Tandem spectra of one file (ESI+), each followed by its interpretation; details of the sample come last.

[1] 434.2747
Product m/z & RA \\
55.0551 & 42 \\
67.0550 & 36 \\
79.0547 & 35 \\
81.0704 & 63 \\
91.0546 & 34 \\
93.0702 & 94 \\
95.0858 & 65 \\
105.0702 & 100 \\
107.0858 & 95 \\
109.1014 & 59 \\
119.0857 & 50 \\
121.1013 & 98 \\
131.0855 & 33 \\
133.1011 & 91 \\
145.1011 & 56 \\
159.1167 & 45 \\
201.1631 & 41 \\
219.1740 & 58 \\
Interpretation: C21H40NO8+; most likely C21H36O8 as [M+NH4]+. No structure assigned. Confidence 0.96. CE 27.5.
Annotated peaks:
- m/z 55.0551 C4H7+
- m/z 67.0550 C5H7+
- m/z 79.0547 C6H7+
- m/z 81.0704 C6H9+
- m/z 91.0546 C7H7+
- m/z 93.0702 C7H9+
- m/z 95.0858 C7H11+
- m/z 105.0702 C8H9+
- m/z 107.0858 C8H11+
- m/z 109.1014 C8H13+
- m/z 119.0857 C9H11+
- m/z 121.1013 C9H13+
- m/z 131.0855 C10H11+
- m/z 133.1011 C10H13+
- m/z 145.1011 C11H13+
- m/z 159.1167 C12H15+
- m/z 201.1631 C15H21+
- m/z 219.1740 C15H23O+

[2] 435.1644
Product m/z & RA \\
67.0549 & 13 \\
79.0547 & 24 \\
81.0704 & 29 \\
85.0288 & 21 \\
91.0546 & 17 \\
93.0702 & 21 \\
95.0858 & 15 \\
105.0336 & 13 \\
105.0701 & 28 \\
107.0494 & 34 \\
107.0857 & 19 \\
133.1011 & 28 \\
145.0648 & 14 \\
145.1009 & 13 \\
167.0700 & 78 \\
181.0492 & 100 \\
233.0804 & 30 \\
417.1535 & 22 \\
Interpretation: C22H27O9+; most likely C22H26O9 as [M+H]+. No structure assigned. Class: Furanoid lignans. Confidence 0.96. CE 27.5.
Candidates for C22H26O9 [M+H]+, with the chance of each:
- Ciwujiatone, COc1cc(C(=O)C2COC(c3cc(OC)c(O)c(OC)c3)C2CO)cc(OC)c1O (22%)
- other (78%)
Annotated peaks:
- m/z 67.0549 C5H7+
- m/z 79.0547 C6H7+
- m/z 81.0704 C6H9+
- m/z 85.0288 C4H5O2+
- m/z 91.0546 C7H7+
- m/z 93.0702 C7H9+
- m/z 95.0858 C7H11+
- m/z 105.0336 C7H5O+
- m/z 105.0701 C8H9+
- m/z 107.0494 C7H7O+
- m/z 107.0857 C8H11+
- m/z 133.1011 C10H13+
- m/z 145.0648 C10H9O+
- m/z 145.1009 C11H13+
- m/z 167.0700 C9H11O3+
- m/z 181.0492 C9H9O4+
- m/z 233.0804 C13H13O4+
- m/z 417.1535 C22H25O8+ loss of H2O

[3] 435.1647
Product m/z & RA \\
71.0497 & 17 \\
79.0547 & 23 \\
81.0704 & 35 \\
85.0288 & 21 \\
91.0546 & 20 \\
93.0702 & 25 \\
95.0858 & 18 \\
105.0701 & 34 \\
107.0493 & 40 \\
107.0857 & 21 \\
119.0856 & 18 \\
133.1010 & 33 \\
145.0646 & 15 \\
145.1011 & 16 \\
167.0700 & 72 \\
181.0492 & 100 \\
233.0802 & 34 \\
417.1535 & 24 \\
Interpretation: C22H27O9+; most likely C22H26O9 as [M+H]+. No structure assigned. Class: Furanoid lignans. Confidence 0.96. CE 27.5.
Candidates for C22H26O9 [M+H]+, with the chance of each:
- Ciwujiatone, COc1cc(C(=O)C2COC(c3cc(OC)c(O)c(OC)c3)C2CO)cc(OC)c1O (22%)
- other (78%)
Annotated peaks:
- m/z 71.0497 C4H7O+
- m/z 79.0547 C6H7+
- m/z 81.0704 C6H9+
- m/z 85.0288 C4H5O2+
- m/z 91.0546 C7H7+
- m/z 93.0702 C7H9+
- m/z 95.0858 C7H11+
- m/z 105.0701 C8H9+
- m/z 107.0493 C7H7O+
- m/z 107.0857 C8H11+
- m/z 119.0856 C9H11+
- m/z 133.1010 C10H13+
- m/z 145.0646 C10H9O+
- m/z 145.1011 C11H13+
- m/z 167.0700 C9H11O3+
- m/z 181.0492 C9H9O4+
- m/z 233.0802 C13H13O4+
- m/z 417.1535 C22H25O8+ loss of H2O

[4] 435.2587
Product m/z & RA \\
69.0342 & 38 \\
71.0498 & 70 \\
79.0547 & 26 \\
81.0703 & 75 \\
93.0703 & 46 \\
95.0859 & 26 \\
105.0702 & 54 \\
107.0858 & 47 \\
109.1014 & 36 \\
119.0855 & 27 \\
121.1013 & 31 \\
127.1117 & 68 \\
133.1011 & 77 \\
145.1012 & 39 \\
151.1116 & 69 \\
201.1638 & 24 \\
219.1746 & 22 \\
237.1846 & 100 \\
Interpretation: C21H39O9+; most likely C21H38O9 as [M+H]+. No structure assigned. Confidence 0.92. CE 27.5.
Annotated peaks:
- m/z 69.0342 C4H5O+
- m/z 71.0498 C4H7O+
- m/z 79.0547 C6H7+
- m/z 81.0703 C6H9+
- m/z 93.0703 C7H9+
- m/z 95.0859 C7H11+
- m/z 105.0702 C8H9+
- m/z 107.0858 C8H11+
- m/z 109.1014 C8H13+
- m/z 119.0855 C9H11+
- m/z 121.1013 C9H13+
- m/z 127.1117 C8H15O+
- m/z 133.1011 C10H13+
- m/z 145.1012 C11H13+
- m/z 151.1116 C10H15O+
- m/z 201.1638 C15H21+
- m/z 219.1746 C15H23O+
- m/z 237.1846 C15H25O2+

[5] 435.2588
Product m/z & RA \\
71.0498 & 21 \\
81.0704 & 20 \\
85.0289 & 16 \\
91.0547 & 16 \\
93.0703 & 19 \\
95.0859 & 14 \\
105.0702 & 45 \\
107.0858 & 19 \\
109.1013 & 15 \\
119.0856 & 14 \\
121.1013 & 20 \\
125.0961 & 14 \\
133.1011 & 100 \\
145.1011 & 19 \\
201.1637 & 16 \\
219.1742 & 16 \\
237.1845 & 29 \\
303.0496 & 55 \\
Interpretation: C21H39O9+; most likely C21H38O9 as [M+H]+. No structure assigned. Confidence 0.91. CE 27.5.
Annotated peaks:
- m/z 71.0498 C4H7O+
- m/z 81.0704 C6H9+
- m/z 85.0289 C4H5O2+
- m/z 91.0547 C7H7+
- m/z 93.0703 C7H9+
- m/z 95.0859 C7H11+
- m/z 105.0702 C8H9+
- m/z 107.0858 C8H11+
- m/z 109.1013 C8H13+
- m/z 119.0856 C9H11+
- m/z 121.1013 C9H13+
- m/z 125.0961 C8H13O+
- m/z 133.1011 C10H13+
- m/z 145.1011 C11H13+
- m/z 201.1637 C15H21+
- m/z 219.1742 C15H23O+
- m/z 237.1845 C15H25O2+

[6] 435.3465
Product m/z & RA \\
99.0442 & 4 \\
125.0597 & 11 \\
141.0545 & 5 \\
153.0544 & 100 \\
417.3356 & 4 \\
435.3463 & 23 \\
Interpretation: The ion is C27H47O4+. Confidence 1.00. CE 27.5.
Annotated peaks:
- m/z 99.0442 C5H7O2+
- m/z 125.0597 C7H9O2+
- m/z 141.0545 C7H9O3+
- m/z 153.0544 C8H9O3+
- m/z 417.3356 C27H45O3+ loss of H2O
- m/z 435.3463 C27H47O4+ precursor

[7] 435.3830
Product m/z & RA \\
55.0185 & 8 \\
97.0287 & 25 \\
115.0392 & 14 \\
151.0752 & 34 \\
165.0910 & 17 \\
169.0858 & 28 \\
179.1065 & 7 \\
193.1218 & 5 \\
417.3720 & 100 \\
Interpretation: C28H51O3+; most likely C28H50O3 as [M+H]+. No structure assigned. Confidence 0.87. CE 27.5.
Annotated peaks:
- m/z 55.0185 C3H3O+
- m/z 97.0287 C5H5O2+
- m/z 115.0392 C5H7O3+
- m/z 151.0752 C9H11O2+
- m/z 165.0910 C10H13O2+
- m/z 169.0858 C9H13O3+
- m/z 179.1065 C11H15O2+
- m/z 193.1218 C12H17O2+
- m/z 417.3720 C28H49O2+ loss of H2O

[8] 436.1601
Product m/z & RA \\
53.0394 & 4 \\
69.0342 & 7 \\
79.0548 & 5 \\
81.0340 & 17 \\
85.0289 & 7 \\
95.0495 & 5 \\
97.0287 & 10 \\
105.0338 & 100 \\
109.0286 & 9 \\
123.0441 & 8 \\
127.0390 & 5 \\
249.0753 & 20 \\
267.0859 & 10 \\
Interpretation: C21H26NO9+; most likely C21H22O9 as [M+NH4]+. No structure assigned. Class: Organooxygen compounds. Confidence 0.95. CE 27.5.
Candidates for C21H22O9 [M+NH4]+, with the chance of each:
- O=C(OCC1OC(OC(C(=O)O)c2ccccc2)C(O)C(O)C1O)c1ccccc1 (44%)
- other (56%)
Annotated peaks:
- m/z 53.0394 C4H5+
- m/z 69.0342 C4H5O+
- m/z 79.0548 C6H7+
- m/z 81.0340 C5H5O+
- m/z 85.0289 C4H5O2+
- m/z 95.0495 C6H7O+
- m/z 97.0287 C5H5O2+
- m/z 105.0338 C7H5O+
- m/z 109.0286 C6H5O2+
- m/z 123.0441 C7H7O2+
- m/z 127.0390 C6H7O3+
- m/z 249.0753 C13H13O5+
- m/z 267.0859 C13H15O6+

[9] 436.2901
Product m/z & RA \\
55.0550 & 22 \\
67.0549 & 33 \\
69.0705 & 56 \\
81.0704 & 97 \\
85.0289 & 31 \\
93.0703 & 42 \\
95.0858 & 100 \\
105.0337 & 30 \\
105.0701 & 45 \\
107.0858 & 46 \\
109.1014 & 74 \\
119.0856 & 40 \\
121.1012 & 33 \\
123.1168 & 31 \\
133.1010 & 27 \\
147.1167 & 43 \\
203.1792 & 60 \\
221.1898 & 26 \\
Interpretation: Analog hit: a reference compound | CC(O)C=CC1C(C)C(OC2OC(CO)C(O)C(O)C2O)C(O)CC1(C)C | [M+NH4]+ | delta +28.0313 | +C2H4. That gives C21H38O8 ([M+NH4]+). The scaffold is a hypothesis. CE 27.5.
Annotated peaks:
- m/z 55.0550 C4H7+
- m/z 67.0549 C5H7+
- m/z 69.0705 C5H9+
- m/z 81.0704 C6H9+
- m/z 85.0289 C4H5O2+
- m/z 93.0703 C7H9+
- m/z 95.0858 C7H11+
- m/z 105.0701 C8H9+
- m/z 107.0858 C8H11+
- m/z 109.1014 C8H13+
- m/z 119.0856 C9H11+
- m/z 121.1012 C9H13+
- m/z 123.1168 C9H15+
- m/z 133.1010 C10H13+
- m/z 147.1167 C11H15+

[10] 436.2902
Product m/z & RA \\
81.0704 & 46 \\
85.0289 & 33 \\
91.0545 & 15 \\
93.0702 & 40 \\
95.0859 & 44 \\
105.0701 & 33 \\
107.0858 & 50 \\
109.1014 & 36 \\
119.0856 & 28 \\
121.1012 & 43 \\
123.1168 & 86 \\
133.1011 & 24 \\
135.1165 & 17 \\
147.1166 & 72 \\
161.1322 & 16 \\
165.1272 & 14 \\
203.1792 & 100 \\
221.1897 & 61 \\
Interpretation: C21H42NO8+; most likely C21H38O8 as [M+NH4]+. No structure assigned. Class: Prenol lipids. Confidence 0.90. CE 27.5.
Annotated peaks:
- m/z 81.0704 C6H9+
- m/z 85.0289 C4H5O2+
- m/z 91.0545 C7H7+
- m/z 93.0702 C7H9+
- m/z 95.0859 C7H11+
- m/z 105.0701 C8H9+
- m/z 107.0858 C8H11+
- m/z 109.1014 C8H13+
- m/z 119.0856 C9H11+
- m/z 121.1012 C9H13+
- m/z 123.1168 C9H15+
- m/z 133.1011 C10H13+
- m/z 135.1165 C10H15+
- m/z 147.1166 C11H15+
- m/z 161.1322 C12H17+
- m/z 165.1272 C11H17O+
- m/z 203.1792 C15H23+
- m/z 221.1897 C15H25O+

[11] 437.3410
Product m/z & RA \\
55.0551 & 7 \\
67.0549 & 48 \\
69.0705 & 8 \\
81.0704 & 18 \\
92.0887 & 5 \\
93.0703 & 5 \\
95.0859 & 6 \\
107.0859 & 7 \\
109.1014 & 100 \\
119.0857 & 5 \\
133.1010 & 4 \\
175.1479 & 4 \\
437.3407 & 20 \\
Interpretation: The ion is C30H45O2+. Confidence 1.00. CE 27.5.
Annotated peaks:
- m/z 55.0551 C4H7+
- m/z 67.0549 C5H7+
- m/z 69.0705 C5H9+
- m/z 81.0704 C6H9+
- m/z 93.0703 C7H9+
- m/z 95.0859 C7H11+
- m/z 107.0859 C8H11+
- m/z 109.1014 C8H13+
- m/z 119.0857 C9H11+
- m/z 133.1010 C10H13+
- m/z 175.1479 C13H19+
- m/z 437.3407 C30H45O2+ precursor

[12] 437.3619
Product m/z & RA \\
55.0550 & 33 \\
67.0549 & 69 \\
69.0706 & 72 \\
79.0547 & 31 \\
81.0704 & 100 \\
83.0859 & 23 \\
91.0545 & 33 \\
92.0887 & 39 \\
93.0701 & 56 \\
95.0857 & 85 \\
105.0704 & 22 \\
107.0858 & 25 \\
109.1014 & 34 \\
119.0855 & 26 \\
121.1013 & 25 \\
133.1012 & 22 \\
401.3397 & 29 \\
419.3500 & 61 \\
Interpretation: The ion is C27H49O4+. Confidence 0.99. CE 27.5.
Annotated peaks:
- m/z 55.0550 C4H7+
- m/z 67.0549 C5H7+
- m/z 69.0706 C5H9+
- m/z 79.0547 C6H7+
- m/z 81.0704 C6H9+
- m/z 83.0859 C6H11+
- m/z 91.0545 C7H7+
- m/z 93.0701 C7H9+
- m/z 95.0857 C7H11+
- m/z 105.0704 C8H9+
- m/z 107.0858 C8H11+
- m/z 109.1014 C8H13+
- m/z 119.0855 C9H11+
- m/z 121.1013 C9H13+
- m/z 133.1012 C10H13+

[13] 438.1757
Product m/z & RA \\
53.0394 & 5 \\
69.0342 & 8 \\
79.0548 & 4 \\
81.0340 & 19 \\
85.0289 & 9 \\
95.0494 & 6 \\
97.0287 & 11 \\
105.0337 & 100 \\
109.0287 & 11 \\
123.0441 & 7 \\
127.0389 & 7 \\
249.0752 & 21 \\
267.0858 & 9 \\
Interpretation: C21H28NO9+; most likely C21H24O9 as [M+NH4]+. No structure assigned. Confidence 0.99. CE 27.5.
Candidates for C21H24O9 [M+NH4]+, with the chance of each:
- O=C(OCC1OC(OCC(O)c2ccc(O)cc2)C(O)C(O)C1O)c1ccccc1 (in silico) (5%)
- COc1cc(CO)ccc1OC1OC(COC(=O)c2ccccc2)C(O)C(O)C1O (5%)
- other (90%)
Annotated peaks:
- m/z 53.0394 C4H5+
- m/z 69.0342 C4H5O+
- m/z 79.0548 C6H7+
- m/z 81.0340 C5H5O+
- m/z 85.0289 C4H5O2+
- m/z 95.0494 C6H7O+
- m/z 97.0287 C5H5O2+
- m/z 105.0337 C7H5O+
- m/z 109.0287 C6H5O2+
- m/z 123.0441 C7H7O2+
- m/z 127.0389 C6H7O3+
- m/z 249.0752 C13H13O5+
- m/z 267.0858 C13H15O6+

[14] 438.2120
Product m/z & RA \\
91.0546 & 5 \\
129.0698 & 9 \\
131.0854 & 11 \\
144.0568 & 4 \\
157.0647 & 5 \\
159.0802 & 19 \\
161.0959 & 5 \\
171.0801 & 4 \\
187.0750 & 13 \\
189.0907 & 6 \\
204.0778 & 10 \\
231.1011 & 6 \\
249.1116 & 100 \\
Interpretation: [M+NH4]+ of C22H28O8: Lyoniresinol, COc1cc(C2c3c(cc(OC)c(O)c3OC)CC(CO)C2CO)cc(OC)c1O, or an isomer much like it. Class: Aryltetralin lignans. Confidence 0.91. CE 27.5.
Candidates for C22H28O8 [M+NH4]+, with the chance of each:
- Lyoniresinol, COc1cc(C2c3c(cc(OC)c(O)c3OC)CC(CO)C2CO)cc(OC)c1O (48%)
- COc1cc(C2c3c(cc(OC)c(OC)c3O)CC(CO)C2CO)cc(OC)c1O (5%)
- other (47%)
Annotated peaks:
- m/z 91.0546 C7H7+
- m/z 129.0698 C10H9+
- m/z 131.0854 C10H11+
- m/z 157.0647 C11H9O+
- m/z 159.0802 C11H11O+
- m/z 161.0959 C11H13O+
- m/z 171.0801 C12H11O+
- m/z 187.0750 C12H11O2+
- m/z 189.0907 C12H13O2+
- m/z 231.1011 C14H15O3+
- m/z 249.1116 C14H17O4+

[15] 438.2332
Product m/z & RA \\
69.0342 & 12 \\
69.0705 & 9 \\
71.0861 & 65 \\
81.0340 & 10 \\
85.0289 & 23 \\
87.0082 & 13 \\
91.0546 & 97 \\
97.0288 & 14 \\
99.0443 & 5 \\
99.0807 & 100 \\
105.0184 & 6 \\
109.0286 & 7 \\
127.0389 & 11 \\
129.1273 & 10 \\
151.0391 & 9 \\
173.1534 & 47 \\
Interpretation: C19H36NO10+; most likely C19H32O10 as [M+NH4]+. No structure assigned. Confidence 0.94. CE 27.5.
Annotated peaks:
- m/z 69.0342 C4H5O+
- m/z 69.0705 C5H9+
- m/z 71.0861 C5H11+
- m/z 81.0340 C5H5O+
- m/z 85.0289 C4H5O2+
- m/z 87.0082 C3H3O3+
- m/z 91.0546 C7H7+
- m/z 97.0288 C5H5O2+
- m/z 99.0443 C5H7O2+
- m/z 99.0807 C6H11O+
- m/z 105.0184 C3H5O4+
- m/z 109.0286 C6H5O2+
- m/z 127.0389 C6H7O3+
- m/z 129.1273 C8H17O+
- m/z 151.0391 C8H7O3+
- m/z 173.1534 C10H21O2+

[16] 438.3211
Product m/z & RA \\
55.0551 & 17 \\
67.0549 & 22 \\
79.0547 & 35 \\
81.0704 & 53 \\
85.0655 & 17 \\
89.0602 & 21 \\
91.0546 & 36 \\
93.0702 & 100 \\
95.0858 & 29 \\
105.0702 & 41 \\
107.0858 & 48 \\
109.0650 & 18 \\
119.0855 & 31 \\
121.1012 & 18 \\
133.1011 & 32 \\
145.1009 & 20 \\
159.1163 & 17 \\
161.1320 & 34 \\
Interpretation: The ion is C25H44NO5+. Confidence 1.00. CE 27.5.
Annotated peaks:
- m/z 55.0551 C4H7+
- m/z 67.0549 C5H7+
- m/z 79.0547 C6H7+
- m/z 81.0704 C6H9+
- m/z 85.0655 C5H9O+
- m/z 91.0546 C7H7+
- m/z 93.0702 C7H9+
- m/z 95.0858 C7H11+
- m/z 105.0702 C8H9+
- m/z 107.0858 C8H11+
- m/z 109.0650 C7H9O+
- m/z 119.0855 C9H11+
- m/z 121.1012 C9H13+
- m/z 133.1011 C10H13+
- m/z 145.1009 C11H13+
- m/z 159.1163 C12H15+
- m/z 161.1320 C12H17+

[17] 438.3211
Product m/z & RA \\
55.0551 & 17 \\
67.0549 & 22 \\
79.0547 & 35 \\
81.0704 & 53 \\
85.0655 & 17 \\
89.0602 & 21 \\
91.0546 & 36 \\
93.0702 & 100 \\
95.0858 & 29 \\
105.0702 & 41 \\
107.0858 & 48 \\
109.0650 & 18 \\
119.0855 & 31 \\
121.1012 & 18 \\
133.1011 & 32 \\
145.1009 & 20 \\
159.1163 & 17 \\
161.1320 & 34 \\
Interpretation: The ion is C25H44NO5+. Confidence 1.00. CE 27.5.
Annotated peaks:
- m/z 55.0551 C4H7+
- m/z 67.0549 C5H7+
- m/z 79.0547 C6H7+
- m/z 81.0704 C6H9+
- m/z 85.0655 C5H9O+
- m/z 91.0546 C7H7+
- m/z 93.0702 C7H9+
- m/z 95.0858 C7H11+
- m/z 105.0702 C8H9+
- m/z 107.0858 C8H11+
- m/z 109.0650 C7H9O+
- m/z 119.0855 C9H11+
- m/z 121.1012 C9H13+
- m/z 133.1011 C10H13+
- m/z 145.1009 C11H13+
- m/z 159.1163 C12H15+
- m/z 161.1320 C12H17+

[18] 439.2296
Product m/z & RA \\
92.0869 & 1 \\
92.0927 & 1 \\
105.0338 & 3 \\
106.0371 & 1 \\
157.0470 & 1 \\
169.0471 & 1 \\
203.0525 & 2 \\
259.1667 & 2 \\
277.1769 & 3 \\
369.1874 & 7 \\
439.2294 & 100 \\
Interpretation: C21H36NaO8+; most likely C21H36O8 as [M+Na]+. No structure assigned. Confidence 0.90. CE 27.5.
Annotated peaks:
- m/z 105.0338 C7H5O+
- m/z 157.0470 C5H10NaO4+
- m/z 169.0471 C6H10NaO4+
- m/z 203.0525 C6H12NaO6+
- m/z 259.1667 C15H24NaO2+
- m/z 277.1769 C15H26NaO3+
- m/z 369.1874 C17H30NaO7+ loss of C4H6O
- m/z 439.2294 C21H36NaO8+ precursor

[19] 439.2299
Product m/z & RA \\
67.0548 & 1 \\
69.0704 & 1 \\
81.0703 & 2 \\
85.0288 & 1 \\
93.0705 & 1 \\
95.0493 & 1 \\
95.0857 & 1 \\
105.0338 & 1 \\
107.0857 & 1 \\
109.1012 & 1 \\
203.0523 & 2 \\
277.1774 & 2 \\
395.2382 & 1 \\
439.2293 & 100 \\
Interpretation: The ion is C21H36NaO8+. Confidence 0.90. CE 27.5.
Annotated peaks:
- m/z 67.0548 C5H7+
- m/z 69.0704 C5H9+
- m/z 81.0703 C6H9+
- m/z 85.0288 C4H5O2+
- m/z 93.0705 C7H9+
- m/z 95.0493 C6H7O+
- m/z 95.0857 C7H11+
- m/z 105.0338 C7H5O+
- m/z 107.0857 C8H11+
- m/z 109.1012 C8H13+
- m/z 203.0523 C6H12NaO6+
- m/z 277.1774 C15H26NaO3+
- m/z 439.2293 C21H36NaO8+ precursor

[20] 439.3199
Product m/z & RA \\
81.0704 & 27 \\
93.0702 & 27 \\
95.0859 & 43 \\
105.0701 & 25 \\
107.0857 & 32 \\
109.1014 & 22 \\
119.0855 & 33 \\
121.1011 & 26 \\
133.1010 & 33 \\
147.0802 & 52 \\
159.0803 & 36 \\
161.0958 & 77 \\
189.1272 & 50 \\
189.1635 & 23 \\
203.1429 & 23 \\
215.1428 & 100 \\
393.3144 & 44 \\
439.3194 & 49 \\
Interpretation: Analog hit: 3-Hydroxy-11-ursen-28,13-olide | CC1CCC23CCC4(C)C5(C)CCC6C(C)(C)C(O)CCC6(C)C5C=CC4(OC2=O)C3C1C | [M+H-H2O]+ | delta +1.9793 | +O -CH2. That gives C29H43O3+. The formula is firmer than the structure. CE 27.5.
Annotated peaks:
- m/z 81.0704 C6H9+
- m/z 93.0702 C7H9+
- m/z 95.0859 C7H11+
- m/z 105.0701 C8H9+
- m/z 107.0857 C8H11+
- m/z 109.1014 C8H13+
- m/z 119.0855 C9H11+
- m/z 121.1011 C9H13+
- m/z 133.1010 C10H13+
- m/z 147.0802 C10H11O+
- m/z 159.0803 C11H11O+
- m/z 161.0958 C11H13O+
- m/z 189.1272 C13H17O+
- m/z 189.1635 C14H21+
- m/z 203.1429 C14H19O+
- m/z 215.1428 C15H19O+
- m/z 393.3144 C28H41O+ loss of CH2O2
- m/z 439.3194 C29H43O3+ precursor

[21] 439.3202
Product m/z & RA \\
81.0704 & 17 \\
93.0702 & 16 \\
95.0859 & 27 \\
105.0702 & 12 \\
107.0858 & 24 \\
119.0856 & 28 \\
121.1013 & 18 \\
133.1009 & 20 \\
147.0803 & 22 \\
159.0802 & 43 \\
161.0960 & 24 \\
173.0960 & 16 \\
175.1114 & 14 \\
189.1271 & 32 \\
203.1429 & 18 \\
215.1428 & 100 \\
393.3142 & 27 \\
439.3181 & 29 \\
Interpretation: The ion is C29H43O3+. Confidence 1.00. CE 27.5.
Annotated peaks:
- m/z 81.0704 C6H9+
- m/z 93.0702 C7H9+
- m/z 95.0859 C7H11+
- m/z 105.0702 C8H9+
- m/z 107.0858 C8H11+
- m/z 119.0856 C9H11+
- m/z 121.1013 C9H13+
- m/z 133.1009 C10H13+
- m/z 147.0803 C10H11O+
- m/z 159.0802 C11H11O+
- m/z 161.0960 C11H13O+
- m/z 173.0960 C12H13O+
- m/z 175.1114 C12H15O+
- m/z 189.1271 C13H17O+
- m/z 203.1429 C14H19O+
- m/z 215.1428 C15H19O+
- m/z 393.3142 C28H41O+ loss of CH2O2
- m/z 439.3181 C29H43O3+ precursor

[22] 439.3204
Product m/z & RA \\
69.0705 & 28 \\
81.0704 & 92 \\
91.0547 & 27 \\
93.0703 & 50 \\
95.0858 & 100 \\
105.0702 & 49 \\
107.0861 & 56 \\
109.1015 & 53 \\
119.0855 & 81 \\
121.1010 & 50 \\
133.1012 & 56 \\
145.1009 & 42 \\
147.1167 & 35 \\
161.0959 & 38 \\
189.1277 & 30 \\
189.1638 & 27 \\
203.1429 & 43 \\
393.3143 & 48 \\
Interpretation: Level 3: related to the [M+H-H2O]+ ion of enoxolone, CC1(C(=O)O)CCC2(C)CCC3(C)C(=CC(=O)C4C5(C)CCC(O)C(C)(C)C5CCC43C)C2C1, with -CH2 (-14.0157 Da). That gives C29H43O3+. Treat the relationship as a lead only. CE 27.5.
Annotated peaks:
- m/z 69.0705 C5H9+
- m/z 81.0704 C6H9+
- m/z 91.0547 C7H7+
- m/z 93.0703 C7H9+
- m/z 95.0858 C7H11+
- m/z 105.0702 C8H9+
- m/z 107.0861 C8H11+
- m/z 109.1015 C8H13+
- m/z 119.0855 C9H11+
- m/z 121.1010 C9H13+
- m/z 133.1012 C10H13+
- m/z 145.1009 C11H13+
- m/z 147.1167 C11H15+
- m/z 161.0959 C11H13O+
- m/z 189.1638 C14H21+
- m/z 203.1429 C14H19O+
- m/z 393.3143 C28H41O+ loss of CH2O2

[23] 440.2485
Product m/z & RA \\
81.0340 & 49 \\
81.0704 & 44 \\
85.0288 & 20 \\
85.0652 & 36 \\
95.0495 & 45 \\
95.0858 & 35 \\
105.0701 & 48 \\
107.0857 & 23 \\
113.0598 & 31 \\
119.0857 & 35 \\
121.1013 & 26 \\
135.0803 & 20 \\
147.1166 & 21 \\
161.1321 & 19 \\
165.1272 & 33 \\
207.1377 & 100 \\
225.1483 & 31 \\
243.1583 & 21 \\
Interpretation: C19H38NO10+; most likely C19H34O10 as [M+NH4]+. No structure assigned. Confidence 0.99. CE 27.5.
Annotated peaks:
- m/z 81.0340 C5H5O+
- m/z 81.0704 C6H9+
- m/z 85.0288 C4H5O2+
- m/z 85.0652 C5H9O+
- m/z 95.0495 C6H7O+
- m/z 95.0858 C7H11+
- m/z 105.0701 C8H9+
- m/z 107.0857 C8H11+
- m/z 113.0598 C6H9O2+
- m/z 119.0857 C9H11+
- m/z 121.1013 C9H13+
- m/z 135.0803 C9H11O+
- m/z 147.1166 C11H15+
- m/z 161.1321 C12H17+
- m/z 165.1272 C11H17O+
- m/z 207.1377 C13H19O2+
- m/z 225.1483 C13H21O3+

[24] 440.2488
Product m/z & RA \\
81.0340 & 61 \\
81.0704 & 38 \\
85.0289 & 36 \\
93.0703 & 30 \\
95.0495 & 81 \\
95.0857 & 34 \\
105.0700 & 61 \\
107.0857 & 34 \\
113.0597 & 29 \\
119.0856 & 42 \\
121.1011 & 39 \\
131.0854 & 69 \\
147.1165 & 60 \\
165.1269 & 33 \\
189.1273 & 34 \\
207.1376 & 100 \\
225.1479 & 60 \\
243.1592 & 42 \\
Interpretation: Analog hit: Atractyloside A | CC(C)(OC1OC(CO)C(O)C(O)C1O)C1CCC(O)(CO)C2CC(=O)C(C)(O)C2C1 | [M+NH4]+ | delta -26.0157 | -C2H2. So [M+NH4]+ of C19H34O10. Treat the relationship as a lead only. CE 27.5.
Annotated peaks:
- m/z 81.0704 C6H9+
- m/z 85.0289 C4H5O2+
- m/z 93.0703 C7H9+
- m/z 95.0495 C6H7O+
- m/z 95.0857 C7H11+
- m/z 105.0700 C8H9+
- m/z 107.0857 C8H11+
- m/z 119.0856 C9H11+
- m/z 121.1011 C9H13+
- m/z 131.0854 C10H11+
- m/z 147.1165 C11H15+
- m/z 165.1269 C11H17O+
- m/z 189.1273 C13H17O+
- m/z 207.1376 C13H19O2+

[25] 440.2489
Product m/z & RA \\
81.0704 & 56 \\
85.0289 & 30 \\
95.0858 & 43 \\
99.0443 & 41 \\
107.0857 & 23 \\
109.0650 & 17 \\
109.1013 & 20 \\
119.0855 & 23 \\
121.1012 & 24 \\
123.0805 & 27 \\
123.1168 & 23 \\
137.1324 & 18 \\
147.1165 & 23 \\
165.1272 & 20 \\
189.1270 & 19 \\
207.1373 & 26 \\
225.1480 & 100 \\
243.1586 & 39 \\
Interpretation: C19H38NO10+; most likely C19H34O10 as [M+NH4]+. No structure assigned. Confidence 0.98. CE 27.5.
Annotated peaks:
- m/z 81.0704 C6H9+
- m/z 85.0289 C4H5O2+
- m/z 95.0858 C7H11+
- m/z 99.0443 C5H7O2+
- m/z 107.0857 C8H11+
- m/z 109.0650 C7H9O+
- m/z 109.1013 C8H13+
- m/z 119.0855 C9H11+
- m/z 121.1012 C9H13+
- m/z 123.0805 C8H11O+
- m/z 123.1168 C9H15+
- m/z 137.1324 C10H17+
- m/z 147.1165 C11H15+
- m/z 165.1272 C11H17O+
- m/z 189.1270 C13H17O+
- m/z 207.1373 C13H19O2+
- m/z 225.1480 C13H21O3+
- m/z 243.1586 C13H23O4+

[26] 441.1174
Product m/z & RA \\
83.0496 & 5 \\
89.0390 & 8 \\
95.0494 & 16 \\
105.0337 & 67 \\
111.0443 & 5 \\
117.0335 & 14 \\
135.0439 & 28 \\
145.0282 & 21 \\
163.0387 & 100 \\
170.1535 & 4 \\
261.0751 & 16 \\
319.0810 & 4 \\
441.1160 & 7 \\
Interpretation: The ion is C23H21O9+. Confidence 0.97. CE 27.5.
Annotated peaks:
- m/z 83.0496 C5H7O+
- m/z 89.0390 C7H5+
- m/z 95.0494 C6H7O+
- m/z 105.0337 C7H5O+
- m/z 111.0443 C6H7O2+
- m/z 117.0335 C8H5O+
- m/z 135.0439 C8H7O2+
- m/z 145.0282 C9H5O2+
- m/z 163.0387 C9H7O3+
- m/z 261.0751 C14H13O5+
- m/z 319.0810 C16H15O7+
- m/z 441.1160 C23H21O9+ precursor

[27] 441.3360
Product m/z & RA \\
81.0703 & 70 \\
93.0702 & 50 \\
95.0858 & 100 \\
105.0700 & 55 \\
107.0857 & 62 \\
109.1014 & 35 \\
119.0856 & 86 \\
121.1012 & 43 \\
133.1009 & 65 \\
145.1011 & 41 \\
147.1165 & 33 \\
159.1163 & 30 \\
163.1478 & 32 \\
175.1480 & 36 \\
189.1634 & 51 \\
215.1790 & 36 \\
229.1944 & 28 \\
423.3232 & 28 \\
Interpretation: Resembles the [M+H-H2O]+ spectrum of Asiatic Acid (CC1CCC2(C(=O)O)CCC3(C)C(=CCC4C5(C)CC(O)C(O)C(C)(CO)C5CCC43C)C2C1C, m/z 471.3469); the precursor differs by -CH2O. Ion formula C29H45O3+. The formula is firmer than the structure. CE 27.5.
Annotated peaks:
- m/z 81.0703 C6H9+
- m/z 93.0702 C7H9+
- m/z 95.0858 C7H11+
- m/z 105.0700 C8H9+
- m/z 107.0857 C8H11+
- m/z 109.1014 C8H13+
- m/z 119.0856 C9H11+
- m/z 121.1012 C9H13+
- m/z 133.1009 C10H13+
- m/z 145.1011 C11H13+
- m/z 147.1165 C11H15+
- m/z 159.1163 C12H15+
- m/z 163.1478 C12H19+
- m/z 175.1480 C13H19+
- m/z 189.1634 C14H21+
- m/z 215.1790 C16H23+

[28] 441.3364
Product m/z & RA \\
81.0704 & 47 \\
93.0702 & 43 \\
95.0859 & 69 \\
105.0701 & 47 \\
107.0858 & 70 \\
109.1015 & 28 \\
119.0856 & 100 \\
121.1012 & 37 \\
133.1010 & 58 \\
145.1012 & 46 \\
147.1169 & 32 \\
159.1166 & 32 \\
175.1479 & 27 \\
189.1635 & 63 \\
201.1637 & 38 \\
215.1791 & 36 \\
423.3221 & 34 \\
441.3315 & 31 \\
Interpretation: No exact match. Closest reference: Asiatic Acid, CC1CCC2(C(=O)O)CCC3(C)C(=CCC4C5(C)CC(O)C(O)C(C)(CO)C5CCC43C)C2C1C ([M+H-H2O]+ 471.3469), shifted by -30.0106 (-CH2O). That gives C29H45O3+. The scaffold is a hypothesis. CE 27.5.
Annotated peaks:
- m/z 81.0704 C6H9+
- m/z 93.0702 C7H9+
- m/z 95.0859 C7H11+
- m/z 105.0701 C8H9+
- m/z 107.0858 C8H11+
- m/z 109.1015 C8H13+
- m/z 119.0856 C9H11+
- m/z 121.1012 C9H13+
- m/z 133.1010 C10H13+
- m/z 145.1012 C11H13+
- m/z 147.1169 C11H15+
- m/z 159.1166 C12H15+
- m/z 175.1479 C13H19+
- m/z 189.1635 C14H21+
- m/z 201.1637 C15H21+
- m/z 215.1791 C16H23+

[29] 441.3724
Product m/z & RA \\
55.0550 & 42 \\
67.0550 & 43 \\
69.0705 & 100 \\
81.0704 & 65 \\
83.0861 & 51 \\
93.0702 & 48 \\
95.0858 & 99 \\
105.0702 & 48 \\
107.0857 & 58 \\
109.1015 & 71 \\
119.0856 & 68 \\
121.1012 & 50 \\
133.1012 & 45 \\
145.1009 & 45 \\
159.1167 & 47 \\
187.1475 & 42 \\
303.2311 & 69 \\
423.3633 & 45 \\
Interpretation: The ion is C30H49O2+. Class: Prenol lipids. Confidence 1.00. CE 27.5.
Annotated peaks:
- m/z 55.0550 C4H7+
- m/z 67.0550 C5H7+
- m/z 69.0705 C5H9+
- m/z 81.0704 C6H9+
- m/z 83.0861 C6H11+
- m/z 93.0702 C7H9+
- m/z 95.0858 C7H11+
- m/z 105.0702 C8H9+
- m/z 107.0857 C8H11+
- m/z 109.1015 C8H13+
- m/z 119.0856 C9H11+
- m/z 121.1012 C9H13+
- m/z 133.1012 C10H13+
- m/z 145.1009 C11H13+
- m/z 159.1167 C12H15+
- m/z 187.1475 C14H19+
- m/z 303.2311 C20H31O2+
- m/z 423.3633 C30H47O+ loss of H2O

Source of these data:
Organism listed for the study: Prunus persica
Instrument: Q Exactive
Study: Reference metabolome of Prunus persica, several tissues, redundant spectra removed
